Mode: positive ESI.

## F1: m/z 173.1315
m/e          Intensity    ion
81.069       1            C6H9+ loss of C7H8
90.903       1
91.054       1
99.003       1
104.008      1
105.069      1            C8H9+ loss of C5H8
117.069      1            C9H9+ loss of C4H8
119.085      4            C9H11+ loss of C4H6
122.019      6
131.085      20           C10H11+ loss of C3H6
131.929      2
132.003      2
142.064      2
143.085      1            C11H11+ loss of C2H6
144.093      2
145.100      12           C11H13+ loss of C2H4
149.940      5
150.013      14
151.069      4
158.108      13           C12H14+•
171.116      1
173.132      100          C13H17+ (precursor)
Call: The ion is C13H17+. Confidence 1.00. Eluted at 370 s.
Possible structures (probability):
- 4,6,7-trimethyl-1,2,3,4-tetrahydronaphthalen-1-ol, Cc1cc2c(cc1C)C(O)CCC2C as [M+H-H2O]+ 0.05
- 2,2,4,7-tetramethyl-1,3-dihydroinden-1-ol, Cc1ccc(C)c2c1CC(C)(C)C2O as [M+H-H2O]+ 0.04
- 1,1,6-Trimethyl-1,2-dihydronaphthalene, Cc1ccc2c(c1)C=CCC2(C)C as [M+H]+ 0.03
- not listed 0.88

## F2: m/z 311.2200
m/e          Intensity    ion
71.049       56           C4H7O+
93.069       49           C7H9+
95.085       37           C7H11+
99.043       52           C5H7O2+
99.080       47           C6H11O+
105.069      38           C8H9+
107.085      82           C8H11+
109.101      80           C8H13+
123.080      59           C8H11O+ loss of C10H20O3
125.095      100          C8H13O+ loss of C10H18O3
127.111      99           C8H15O+ loss of C10H16O3
133.100      37           C10H13+ loss of C8H18O4
149.095      45           C10H13O+ loss of C8H18O3
151.111      50           C10H15O+ loss of C8H16O3
155.106      76           C9H15O2+ loss of C9H16O2
169.122      45           C10H17O2+ loss of C8H14O2
175.147      46           C13H19+ loss of C5H12O4
189.126      57
193.157      89           C13H21O+ loss of C5H10O3
211.168      86           C13H23O2+ loss of C5H8O2
275.199      69           C18H27O2+ loss of 2 H2O
293.208      71           C18H29O3+ loss of H2O
Call: The ion is C18H31O4+. Confidence 1.00. Eluted at 373 s.

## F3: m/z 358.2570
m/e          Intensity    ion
95.085       21           C7H11+
97.065       6            C6H9O+
99.080       8            C6H11O+
100.075      13           C5H10NO+
123.080      10           C8H11O+
140.106      5            C8H14NO+
141.090      21           C8H13O2+
158.117      35           C8H16NO2+
172.132      20           C9H18NO2+ loss of C10H18O3
173.132      5            C13H17+ loss of C6H19NO5
183.101      8            C10H15O3+ loss of C9H21NO2
193.121      5            C12H17O2+ loss of C7H19NO3
219.136      6
228.158      6            C12H22NO3+ loss of C7H14O2
286.200      6            C15H28NO4+ loss of C4H8O
287.163      9
305.173      18
323.184      15
323.220      7            C19H31O4+ loss of H2O + NH3
340.248      17
341.194      8
358.259      100          C19H36NO5+ (precursor)
Call: Tentative composition C19H36NO5+. Confidence 0.84. Eluted at 374 s.

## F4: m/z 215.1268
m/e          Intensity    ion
67.054       3
81.069       2
84.959       3
91.054       9            C7H7+ loss of C4H12O4
93.069       7            C7H9+ loss of C4H10O4
95.085       14           C7H11+ loss of C4H8O4
101.023      8            C4H5O3+ loss of C7H14O
109.101      12           C8H13+ loss of C3H6O4
119.085      93           C9H11+ loss of C2H8O4
123.080      4            C8H11O+ loss of C3H8O3
129.090      2
137.095      100          C9H13O+ loss of C2H6O3
138.099      2
147.080      20           C10H11O+ loss of CH8O3
155.106      7            C9H15O2+ loss of C2H4O2
165.090      58           C10H13O2+ loss of CH6O2
183.101      7            C10H15O3+ loss of CH4O
192.976      2
197.116      11           C11H17O3+ loss of H2O
201.111      41           C10H17O4+ loss of CH2
215.125      6            C11H19O4+ (precursor)
Call: The ion is C11H19O4+. Confidence 1.00. Eluted at 378 s.

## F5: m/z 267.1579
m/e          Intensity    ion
81.069       19           C6H9+ loss of C9H14O4
93.069       16           C7H9+ loss of C8H14O4
95.085       18           C7H11+ loss of C8H12O4
99.044       22           C5H7O2+ loss of C10H16O2
107.085      23           C8H11+ loss of C7H12O4
109.064      17           C7H9O+ loss of C8H14O3
109.101      29           C8H13+ loss of C7H10O4
119.085      20           C9H11+ loss of C6H12O4
121.100      19           C9H13+ loss of C6H10O4
123.080      22           C8H11O+ loss of C7H12O3
133.100      16           C10H13+ loss of C5H10O4
147.116      20           C11H15+ loss of C4H8O4
165.090      23           C10H13O2+ loss of C5H10O2
171.116      16           C13H15+ loss of C2H8O4
177.127      32           C12H17O+ loss of C3H6O3
183.101      49           C10H15O3+ loss of C5H8O
189.127      34           C13H17O+ loss of C2H6O3
207.135      23
231.137      24           C15H19O2+ loss of 2 H2O
235.142      17
249.146      40
267.156      100          C15H23O4+ (precursor)
Call: The ion is C15H23O4+. Confidence 0.98. Eluted at 378 s.

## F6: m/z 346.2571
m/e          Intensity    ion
60.044       16
71.049       12           C4H7O+
85.064       12           C5H9O+
99.080       11           C6H11O+
105.069      13           C8H9+
107.085      21           C8H11+
109.101      27           C8H13+
123.080      19           C8H11O+
125.095      18           C8H13O+
127.111      37           C8H15O+
133.101      11           C10H13+
151.111      14           C10H15O+ loss of C8H21NO4
155.106      34           C9H15O2+ loss of C9H21NO3
169.122      12           C10H17O2+ loss of C8H19NO3
175.147      21           C13H19+ loss of C5H17NO5
189.126      15           C13H17O+ loss of C5H19NO4
193.158      54
211.168      96           C13H23O2+ loss of C5H13NO3
261.147      25
275.199      35           C18H27O2+ loss of H9NO3
293.209      52           C18H29O3+ loss of 2 H2O + NH3
311.220      100          C18H31O4+ loss of H2O + NH3
Call: Ion C18H36NO5+, likely [M+NH4]+ of C18H32O5; structure open. Confidence 0.91. Eluted at 379 s.

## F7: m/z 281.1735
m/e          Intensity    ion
71.049       10           C4H7O+
81.069       12           C6H9+
84.959       10
93.069       10           C7H9+ loss of C9H16O4
95.049       100          C6H7O+ loss of C10H18O3
99.044       17           C5H7O2+ loss of C11H18O2
107.085      12           C8H11+ loss of C8H14O4
109.064      15           C7H9O+ loss of C9H16O3
109.101      12           C8H13+ loss of C8H12O4
123.080      9            C8H11O+ loss of C8H14O3
127.111      13           C8H15O+ loss of C8H10O3
137.059      13           C8H9O2+ loss of C8H16O2
149.095      12           C10H13O+ loss of C6H12O3
177.090      10           C11H13O2+ loss of C5H12O2
179.105      10           C11H15O2+ loss of C5H10O2
205.121      9            C13H17O2+ loss of C3H8O2
216.949      33
221.116      11           C13H17O3+ loss of C3H8O
234.960      35
245.152      26           C16H21O2+ loss of 2 H2O
263.163      46           C16H23O3+ loss of H2O
281.172      31           C16H25O4+ (precursor)
Call: The ion is C16H25O4+. Confidence 0.99. Eluted at 380 s.

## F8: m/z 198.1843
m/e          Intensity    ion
55.054       23           C4H7+ loss of C8H17NO
57.070       18           C4H9+ loss of C8H15NO
69.070       34           C5H9+ loss of C7H15NO
81.069       31           C6H9+ loss of C6H15NO
83.085       81           C6H11+ loss of C6H13NO
86.060       14           C4H8NO+ loss of C8H16
93.069       17           C7H9+ loss of C5H15NO
95.085       23           C7H11+ loss of C5H13NO
97.064       25           C6H9O+ loss of C6H15N
97.101       57           C7H13+ loss of C5H11NO
100.075      26           C5H10NO+ loss of C7H14
107.085      34           C8H11+ loss of C4H13NO
111.080      23           C7H11O+ loss of C5H13N
114.091      25           C6H12NO+ loss of C6H12
121.100      23           C9H13+ loss of C3H11NO
125.002      21
125.095      16           C8H13O+ loss of C4H11N
128.106      13           C7H14NO+ loss of C5H10
135.116      15           C10H15+ loss of C2H9NO
163.147      81           C12H19+ loss of H2O + NH3
181.158      46           C12H21O+ loss of NH3
198.184      100          C12H24NO+ (precursor)
Call: The ion is C12H24NO+. Confidence 1.00. Eluted at 382 s.

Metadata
Listed for the study as a whole: environmental samples, Synechococcus
Acquired on: Q Exactive Plus
Preparation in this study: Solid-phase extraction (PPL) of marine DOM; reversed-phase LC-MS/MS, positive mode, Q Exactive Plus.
Material: algal extract
Method: positive mode MS2, Q Exactive Plus
Study: DOM Inter-Laboratory-LCMS-2021-Lab030
Keywords: DOM, Interlab study
Accession: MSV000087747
